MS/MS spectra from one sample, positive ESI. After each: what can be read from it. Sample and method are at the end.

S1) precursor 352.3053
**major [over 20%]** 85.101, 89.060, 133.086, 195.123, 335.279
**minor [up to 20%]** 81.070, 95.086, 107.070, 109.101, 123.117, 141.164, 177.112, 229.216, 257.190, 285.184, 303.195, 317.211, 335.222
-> Likely formula C18H38O5 ([M+NH4]+, ion C18H42NO5+). Likely class: Organooxygen compounds. Elutes at 361 s.
Chance of each structure for C18H38O5 [M+NH4]+: 2-[2-[2-(2-decoxyethoxy)ethoxy]ethoxy]ethanol, CCCCCCCCCCOCCOCCOCCOCCO, p=0.37; 2-[2-[2-[2-(8-methylnonoxy)ethoxy]ethoxy]ethoxy]ethanol, CC(C)CCCCCCCOCCOCCOCCOCCO, p=0.05; something else, p=0.58

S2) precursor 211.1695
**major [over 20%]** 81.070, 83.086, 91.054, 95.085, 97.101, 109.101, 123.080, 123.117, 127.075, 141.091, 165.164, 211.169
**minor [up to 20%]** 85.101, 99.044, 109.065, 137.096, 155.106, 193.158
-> Likely formula C13H22O2 ([M+H]+, ion C13H23O2+). Elutes at 350 s.

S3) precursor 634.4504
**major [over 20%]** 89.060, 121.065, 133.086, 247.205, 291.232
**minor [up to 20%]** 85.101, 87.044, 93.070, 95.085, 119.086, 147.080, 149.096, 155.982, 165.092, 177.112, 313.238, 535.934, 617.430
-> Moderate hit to Nonoxynol-9, CCCCCCCCCc1ccc(OCCOCCOCCOCCOCCOCCOCCOCCOCCO)cc1; C33H60O10 as [M+NH4]+. The formula is firmer than the structure. Compound class: Benzenoids > Phenol ethers. Elutes at 367 s.

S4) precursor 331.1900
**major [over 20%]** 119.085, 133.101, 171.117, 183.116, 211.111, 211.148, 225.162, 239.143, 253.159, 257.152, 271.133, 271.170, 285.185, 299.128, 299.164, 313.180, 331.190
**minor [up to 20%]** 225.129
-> The ion is C20H27O4+. Elutes at 349 s.

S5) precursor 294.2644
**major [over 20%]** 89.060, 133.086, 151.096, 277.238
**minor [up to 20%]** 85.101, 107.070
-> Likely formula C15H32O4 ([M+NH4]+, ion C15H36NO4+). Likely class: Organooxygen compounds. Elutes at 351 s.
Chance of each structure for C15H32O4 [M+NH4]+: 2-[2-(2-nonoxyethoxy)ethoxy]ethanol, CCCCCCCCCOCCOCCOCCO, p=0.45; 2-[2-[2-(7-methyloctoxy)ethoxy]ethoxy]ethanol, CC(C)CCCCCCOCCOCCOCCO, p=0.04; something else, p=0.51

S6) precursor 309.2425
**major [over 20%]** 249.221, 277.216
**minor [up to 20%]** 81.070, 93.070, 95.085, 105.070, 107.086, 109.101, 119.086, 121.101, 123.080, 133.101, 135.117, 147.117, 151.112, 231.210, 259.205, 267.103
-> The ion is C19H33O3+. Elutes at 372 s.

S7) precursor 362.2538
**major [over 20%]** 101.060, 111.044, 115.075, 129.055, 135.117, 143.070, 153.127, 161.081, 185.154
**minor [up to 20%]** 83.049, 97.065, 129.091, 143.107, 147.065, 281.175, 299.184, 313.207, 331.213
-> Likely formula C18H32O6 ([M+NH4]+, ion C18H36NO6+). Likely class: Fatty Acyls. Elutes at 358 s.

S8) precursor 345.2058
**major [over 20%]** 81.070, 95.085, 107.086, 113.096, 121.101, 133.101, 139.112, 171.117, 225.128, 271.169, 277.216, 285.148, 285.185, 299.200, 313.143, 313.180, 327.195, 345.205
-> The ion is C21H29O4+. Elutes at 349 s.

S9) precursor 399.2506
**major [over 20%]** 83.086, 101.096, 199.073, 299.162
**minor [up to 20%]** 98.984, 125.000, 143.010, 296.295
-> Level 3: C18H39O7P | [M+H]+ | Tri(butoxyethyl)phosphate or isomer | CCCCOCCOP(=O)(OCCOCCCC)OCCOCCCC. Belongs to Organic acids and derivatives > Organic phosphoric acids and derivatives. Elutes at 360 s.

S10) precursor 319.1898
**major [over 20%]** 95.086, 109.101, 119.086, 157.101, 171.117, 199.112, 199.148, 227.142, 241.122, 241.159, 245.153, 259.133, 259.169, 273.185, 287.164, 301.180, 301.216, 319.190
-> Fragment formulas: 301.180 C19H25O3+, 259.169 C17H23O2+. The ion is C19H27O4+. Elutes at 345 s.

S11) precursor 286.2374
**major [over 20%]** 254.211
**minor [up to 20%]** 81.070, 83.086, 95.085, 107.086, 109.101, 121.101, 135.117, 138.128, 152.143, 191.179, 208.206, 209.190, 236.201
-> Fragments: 254.211 C15H28NO2+, 208.206 C14H26N+, 191.179 C14H23+. Likely formula C16H31NO3 ([M+H]+, ion C16H32NO3+). Elutes at 347 s.

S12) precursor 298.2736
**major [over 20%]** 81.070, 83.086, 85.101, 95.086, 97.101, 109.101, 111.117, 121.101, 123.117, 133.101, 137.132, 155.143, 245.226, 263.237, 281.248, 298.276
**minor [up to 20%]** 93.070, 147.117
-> Main product ions: 155.143 C10H19O+, 109.101 C8H13+, 97.101 C7H13+, 95.086 C7H11+, 83.086 C6H11+, 81.070 C6H9+. The ion is C18H36NO2+. Likely class: Fatty Acyls. Elutes at 363 s.

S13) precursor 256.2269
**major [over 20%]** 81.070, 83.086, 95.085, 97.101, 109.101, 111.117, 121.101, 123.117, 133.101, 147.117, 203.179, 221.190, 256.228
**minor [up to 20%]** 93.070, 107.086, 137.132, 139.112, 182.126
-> Main product ions: 203.179 C15H23+, 109.101 C8H13+, 97.101 C7H13+, 95.085 C7H11+, 83.086 C6H11+, 81.070 C6H9+. The ion is C15H30NO2+. Elutes at 354 s.

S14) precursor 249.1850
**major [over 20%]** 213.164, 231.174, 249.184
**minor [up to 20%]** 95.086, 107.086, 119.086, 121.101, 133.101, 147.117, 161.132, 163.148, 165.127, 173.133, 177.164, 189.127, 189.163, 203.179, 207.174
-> Fragments: 231.174 C16H23O+, 213.164 C16H21+, 133.101 C10H13+. The ion is C16H25O2+. May be an in-source fragment. Elutes at 348 s.

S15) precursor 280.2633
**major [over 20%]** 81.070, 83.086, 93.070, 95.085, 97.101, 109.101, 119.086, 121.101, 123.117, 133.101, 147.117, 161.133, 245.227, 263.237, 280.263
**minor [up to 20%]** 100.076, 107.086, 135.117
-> Fragment formulas: 245.227 C18H29+, 95.085 C7H11+, 81.070 C6H9+. The ion is C18H34NO+. Likely class: Fatty Acyls. Elutes at 366 s.

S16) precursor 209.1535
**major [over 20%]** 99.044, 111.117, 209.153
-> The ion is C13H21O2+. Elutes at 346 s.

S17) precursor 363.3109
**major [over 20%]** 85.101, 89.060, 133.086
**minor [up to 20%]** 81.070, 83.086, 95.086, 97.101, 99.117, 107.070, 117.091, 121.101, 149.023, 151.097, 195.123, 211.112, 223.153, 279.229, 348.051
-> The ion is C20H43O5+. Likely class: Organooxygen compounds. Elutes at 377 s.

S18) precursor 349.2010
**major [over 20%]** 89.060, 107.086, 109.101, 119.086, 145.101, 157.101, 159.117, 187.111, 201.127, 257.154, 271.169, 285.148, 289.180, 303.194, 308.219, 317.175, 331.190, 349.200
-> Peaks explained: 317.175 C19H25O4+, 289.180 C18H25O3+, 271.169 C18H23O2+. The ion is C20H29O5+. Elutes at 346 s.

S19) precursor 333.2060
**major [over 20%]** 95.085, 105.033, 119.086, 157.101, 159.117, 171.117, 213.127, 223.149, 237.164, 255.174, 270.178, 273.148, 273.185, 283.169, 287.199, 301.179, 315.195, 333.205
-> Fragment formulas: 301.179 C19H25O3+, 273.185 C18H25O2+, 255.174 C18H23O+, 171.117 C13H15+, 157.101 C12H13+, 105.033 C7H5O+. The ion is C20H29O4+. Elutes at 354 s.

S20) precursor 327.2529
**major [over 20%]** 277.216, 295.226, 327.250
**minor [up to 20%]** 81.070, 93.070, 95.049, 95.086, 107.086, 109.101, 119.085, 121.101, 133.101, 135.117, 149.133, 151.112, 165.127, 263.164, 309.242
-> Peaks explained: 295.226 C18H31O3+, 277.216 C18H29O2+, 81.070 C6H9+. Likely formula C19H34O4 ([M+H]+, ion C19H35O4+). Likely class: Fatty Acyls. Elutes at 363 s.
Chance of each structure for C19H34O4 [M+H]+: methyl 9,12-dioxooctadecanoate, CCCCCCC(=O)CCC(=O)CCCCCCCC(=O)OC, p=0.22; methyl 8,11-dioxooctadecanoate, CCCCCCCC(=O)CCC(=O)CCCCCCC(=O)OC, p=0.03; something else, p=0.75

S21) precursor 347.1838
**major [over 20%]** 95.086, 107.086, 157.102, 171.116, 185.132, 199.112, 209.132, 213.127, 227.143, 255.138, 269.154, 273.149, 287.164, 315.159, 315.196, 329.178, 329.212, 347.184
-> The ion is C20H27O5+. Elutes at 347 s.

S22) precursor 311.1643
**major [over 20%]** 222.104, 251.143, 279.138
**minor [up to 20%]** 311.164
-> The ion is C20H23O3+. Elutes at 362 s.

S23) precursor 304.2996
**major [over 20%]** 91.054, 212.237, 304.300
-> Assigned ions: 212.237 C14H30N+, 91.054 C7H7+. The ion is C21H38N+. Likely class: Benzene and substituted derivatives. Elutes at 352 s.

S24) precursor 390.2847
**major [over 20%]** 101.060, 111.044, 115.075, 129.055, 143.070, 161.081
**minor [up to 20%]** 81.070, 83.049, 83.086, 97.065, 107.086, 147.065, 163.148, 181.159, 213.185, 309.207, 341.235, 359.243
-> Likely formula C20H36O6 ([M+NH4]+, ion C20H40NO6+). Likely class: Fatty Acyls. Elutes at 368 s.

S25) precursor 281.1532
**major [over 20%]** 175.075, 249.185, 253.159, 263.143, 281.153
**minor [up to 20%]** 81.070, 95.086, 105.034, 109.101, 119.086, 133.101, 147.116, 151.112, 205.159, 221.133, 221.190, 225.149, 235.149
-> Main product ions: 263.143 C19H19O+, 253.159 C18H21O+, 221.133 C17H17+, 175.075 C11H11O2+, 109.101 C8H13+, 81.070 C6H9+. The ion is C19H21O2+. Elutes at 355 s.

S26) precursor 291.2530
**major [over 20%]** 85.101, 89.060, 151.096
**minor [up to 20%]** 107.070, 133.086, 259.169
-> Likely formula C16H34O4 ([M+H]+, ion C16H35O4+). Likely class: Organooxygen compounds. Elutes at 361 s.
Chance of each structure for C16H34O4 [M+H]+: 2-[2-(2-decoxyethoxy)ethoxy]ethanol, CCCCCCCCCCOCCOCCOCCO, p=0.30; 2-[2-[2-(8-methylnonoxy)ethoxy]ethoxy]ethanol, CC(C)CCCCCCCOCCOCCOCCO, p=0.16; 2-[2-[2-(7-methylnonoxy)ethoxy]ethoxy]ethanol, CCC(C)CCCCCCOCCOCCOCCO, p=0.06; 2-[2-[2-(3-methylnonoxy)ethoxy]ethoxy]ethanol, CCCCCCC(C)CCOCCOCCOCCO, p=0.06; something else, p=0.42

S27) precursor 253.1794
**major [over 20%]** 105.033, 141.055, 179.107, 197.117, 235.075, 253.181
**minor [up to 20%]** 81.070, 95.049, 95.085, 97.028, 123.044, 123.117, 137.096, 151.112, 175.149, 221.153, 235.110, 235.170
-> Assigned ions: 197.117 C11H17O3+, 179.107 C11H15O2+, 141.055 C7H9O3+, 105.033 C7H5O+. The ion is C15H25O3+. Elutes at 348 s.

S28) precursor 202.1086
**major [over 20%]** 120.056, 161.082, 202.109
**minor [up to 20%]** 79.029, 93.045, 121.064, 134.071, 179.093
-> Fragment formulas: 161.082 C8H9N4+, 120.056 C6H6N3+, 93.045 C5H5N2+, 79.029 C4H3N2+. The ion is C10H12N5+. Elutes at 379 s.

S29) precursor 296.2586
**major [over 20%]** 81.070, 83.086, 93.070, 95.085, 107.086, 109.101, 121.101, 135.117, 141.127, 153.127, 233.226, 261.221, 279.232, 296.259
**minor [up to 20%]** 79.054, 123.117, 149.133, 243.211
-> The ion is C18H34NO2+. Elutes at 356 s.

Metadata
Source given for the study: environmental samples
Mass spectrometer: Q Exactive
Preparation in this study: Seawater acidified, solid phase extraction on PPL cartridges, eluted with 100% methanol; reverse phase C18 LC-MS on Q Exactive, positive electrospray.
Extract: solid phase extraction (PPL), methanol
Method: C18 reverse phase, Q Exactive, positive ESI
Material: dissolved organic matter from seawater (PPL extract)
Study: Lab ETNP 2017 and 2018
